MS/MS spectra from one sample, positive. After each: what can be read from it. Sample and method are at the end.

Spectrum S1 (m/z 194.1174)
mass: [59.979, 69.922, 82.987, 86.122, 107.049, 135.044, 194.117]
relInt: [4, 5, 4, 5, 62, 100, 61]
ion: [null, null, null, null, "C7H7O+", "C8H7O2+", "C11H16NO2+ (precursor)"]
Best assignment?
Ion formula C11H16NO2+; adduct and structure open. Elutes at 6.3 min.

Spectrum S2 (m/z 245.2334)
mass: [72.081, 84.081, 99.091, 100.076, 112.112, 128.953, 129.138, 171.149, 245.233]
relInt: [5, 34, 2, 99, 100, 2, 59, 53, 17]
ion: [null, "C5H10N+", null, "C5H10NO+ (piece *CCCNC(C)=O)", "C7H14N+", null, "C7H17N2+ (piece *CCCCNCCCN)", "C9H19N2O+ (piece *CCCCNCCCNC(C)=O)", "C12H29N4O+ (precursor)"]
What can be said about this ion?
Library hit: N1-acetylspermine; C12H28N4O; [M+H]+; CC(=O)NCCCNCCCCNCCCN. Belongs to Organic acids and derivatives / Carboxylic acids and derivatives. Elutes at 6.4 min.

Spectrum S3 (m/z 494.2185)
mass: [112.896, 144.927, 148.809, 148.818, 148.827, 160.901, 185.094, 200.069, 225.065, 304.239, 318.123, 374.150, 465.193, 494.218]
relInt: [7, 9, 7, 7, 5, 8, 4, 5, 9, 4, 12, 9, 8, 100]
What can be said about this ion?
Unassigned. Elutes at 6.4 min.

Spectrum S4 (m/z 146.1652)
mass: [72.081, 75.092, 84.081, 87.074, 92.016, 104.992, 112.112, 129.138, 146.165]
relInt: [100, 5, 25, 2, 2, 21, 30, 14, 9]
ion: ["C4H10N+ (piece *CCCCN)", "C3H11N2+", null, null, null, null, null, "C7H17N2+", "C7H20N3+ (precursor)"]
Identity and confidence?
[M+H]+, C7H19N3, NCCCCNCCCN, spermidine [level 2]. Belongs to Organonitrogen compounds. Elutes at 6.4 min.

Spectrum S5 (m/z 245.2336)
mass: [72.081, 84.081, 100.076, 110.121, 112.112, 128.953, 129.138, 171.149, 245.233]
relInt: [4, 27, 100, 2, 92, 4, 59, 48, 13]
ion: [null, "C5H10N+", "C5H10NO+ (piece *CCCNC(C)=O)", null, "C7H14N+", null, "C7H17N2+ (piece *CCCCNCCCN)", "C9H19N2O+ (piece *CCCCNCCCNC(C)=O)", "C12H29N4O+ (precursor)"]
Identity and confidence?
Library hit: N1-acetylspermine; C12H28N4O; [M+H]+; CC(=O)NCCCNCCCCNCCCN. Isomers are not excluded. (Carboxylic acids and derivatives). Elutes at 6.4 min.

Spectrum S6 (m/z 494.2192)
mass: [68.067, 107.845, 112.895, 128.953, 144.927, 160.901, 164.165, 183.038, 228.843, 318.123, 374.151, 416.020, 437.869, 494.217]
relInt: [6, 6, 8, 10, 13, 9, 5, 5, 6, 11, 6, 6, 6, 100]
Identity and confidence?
Unassigned. Elutes at 6.5 min.

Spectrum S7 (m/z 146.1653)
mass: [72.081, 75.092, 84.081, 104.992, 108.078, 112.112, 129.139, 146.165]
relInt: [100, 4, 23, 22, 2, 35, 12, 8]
ion: ["C4H10N+ (piece *CCCCN)", "C3H11N2+", null, null, null, null, "C7H17N2+", "C7H20N3+ (precursor)"]
What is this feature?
C7H19N3, seen as [M+H]+. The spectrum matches spermidine, N(CCCN)CCCCN (MSI level 2). (Organic nitrogen compounds / Organonitrogen compounds). Elutes at 6.5 min.

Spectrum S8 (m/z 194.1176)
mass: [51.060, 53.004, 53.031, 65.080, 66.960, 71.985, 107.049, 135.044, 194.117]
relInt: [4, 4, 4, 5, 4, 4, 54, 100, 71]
ion: [null, null, null, null, null, null, "C7H7O+", "C8H7O2+", "C11H16NO2+ (precursor)"]
Which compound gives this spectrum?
Ion formula C11H16NO2+; adduct and structure open. Elutes at 6.5 min.

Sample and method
Mass spectrometer: Thermo Fusion
Material: metabolite standards
Run type: standard
Method: positive ion mode
Data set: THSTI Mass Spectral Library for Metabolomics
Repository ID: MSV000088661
